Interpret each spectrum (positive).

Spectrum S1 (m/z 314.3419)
Big peaks (>33%) at m/z 314.3419 [C20H44NO+ (precursor)].
Small peaks (<8%) at m/z 258.2794 [C16H36NO+ (C4H8 lost)], 60.0445 [C2H6NO+], 174.1854 [C10H24NO+], 202.2163 [C12H28NO+], 81.0700 [C6H9+], 95.0856 [C7H11+], 57.0699 [C4H9+], 279.2311, 71.0855 [C5H11+].
ID: Ion formula probably C20H44NO+. Estimated probability 0.69. Retention time: 246 s. Energy setting: 30.

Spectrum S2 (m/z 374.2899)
Big peaks (>33%) at m/z 155.1067 [C9H15O2+], 109.1012 [C8H13+], 329.1706, 275.1997 [C18H27O2+ (C2H13NO3 lost)], 201.1485 [C11H21O3+], 81.0699 [C6H9+], 356.2177, 121.0647 [C8H9O+], 95.0855 [C7H11+], 67.0543 [C5H7+].
ID: Composition C20H40NO5+; not identified further. Estimated probability 1.00. Retention time: 247 s. Energy setting: 30.

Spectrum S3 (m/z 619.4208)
Big peaks (>33%) at m/z 425.3782 [C30H49O+].
Mid-size peaks (8-33%) at m/z 231.2109 [C17H27+], 109.1012 [C8H13+], 426.3817, 229.1952 [C17H25+], 195.1746 [C13H23O+], 123.1169 [C9H15+], 127.1119 [C8H15O+], 95.0855 [C7H11+], 135.1170 [C10H15+].
ID: Composition C36H59O8+; not identified further. Estimated probability 0.99. Retention time: 248 s. Energy setting: 30.

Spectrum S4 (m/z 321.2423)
Big peaks (>33%) at m/z 275.2008 [C18H27O2+ (C2H6O lost)], 276.2040, 81.0699 [C6H9+].
Mid-size peaks (8-33%) at m/z 107.0856 [C8H11+], 147.1169 [C11H15+], 321.2442 [C20H33O3+ (precursor)], 83.0856 [C6H11+], 95.0855 [C7H11+], 133.1013 [C10H13+], 93.0699 [C7H9+].
ID: Composition C20H33O3+; not identified further. Estimated probability 1.00. Retention time: 249 s. Energy setting: 30.

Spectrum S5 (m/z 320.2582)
Big peaks (>33%) at m/z 275.2008 [C18H27O2+ (C2H7N lost)], 60.0444 [C2H6NO+], 62.0601 [C2H8NO+], 320.2584 [C20H34NO2+ (precursor)].
Mid-size peaks (8-33%) at m/z 283.2828, 81.0699 [C6H9+], 301.2934, 107.0857 [C8H11+], 147.1172 [C11H15+], 205.1591 [C14H21O+].
ID: Fragments are those of a N-acylethanolamine. Mass fits NAE 18:4, C20H33NO2, as [M+H]+. Retention time: 249 s. Energy setting: 30.

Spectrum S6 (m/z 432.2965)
Big peaks (>33%) at m/z 136.0618 [C5H6N5+], 432.2971 [C23H38N5O3+ (precursor)].
Small peaks (<8%) at m/z 414.2873, 316.2853, 279.2323, 137.0664, 60.0444, 139.1120, 95.0856, 81.0699.
ID: C23H38N5O3+; most likely C23H37N5O3 as [M+H]+. No structure assigned. Estimated probability 0.75. Retention time: 251 s. Energy setting: 30.
Structure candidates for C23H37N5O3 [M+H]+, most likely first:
O=C(O)CCCCCCCCCCCCCCCCC(=O)Nc1ncnc2nc[nH]c12 (in silico), p=15%
10-(6-aminopurin-9-yl)-8-oxooctadecanoic acid, CCCCCCCCC(CC(=O)CCCCCCC(=O)O)n1cnc2c(N)ncnc21, p=6%
none of these, p=79%

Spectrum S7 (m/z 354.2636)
Big peaks (>33%) at m/z 103.0753 [C5H11O2+].
Mid-size peaks (8-33%) at m/z 59.0492 [C3H7O+], 256.2639 [C16H34NO+ (C4H2O3 lost)], 81.0698 [C6H9+], 95.0856 [C7H11+], 335.2197, 67.0543 [C5H7+], 88.0756, 109.1014 [C8H13+], 336.3295.
ID: C20H36NO4+; most likely C20H32O4 as [M+NH4]+. No structure assigned. Estimated probability 0.92. Retention time: 251 s. Energy setting: 30.

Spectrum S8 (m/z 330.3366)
Big peaks (>33%) at m/z 330.3367 [C20H44NO2+ (precursor)].
Small peaks (<8%) at m/z 88.0757, 106.0863, 312.3263 [C20H42NO+ (H2O lost)], 313.3295, 315.0503, 70.0652, 316.0575, 57.0699 [C4H9+], 102.0912.
ID: Composition C20H44NO2+; not identified further. Estimated probability 1.00. Retention time: 252 s. Energy setting: 30.

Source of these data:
Sample origin: Medicago sativa (alfalfa silage)
Acquired on: Thermo Orbitrap Exploris 120
Treatment: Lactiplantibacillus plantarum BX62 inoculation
Material: alfalfa silage
Method: positive mode
This injection: sample source: BX62 Silage; chromatography: Reversed phase; Phenomenex Kinetex HILIC (50 x 2.1 mm, 2.6 μm); factor: BX62 inoculation
Data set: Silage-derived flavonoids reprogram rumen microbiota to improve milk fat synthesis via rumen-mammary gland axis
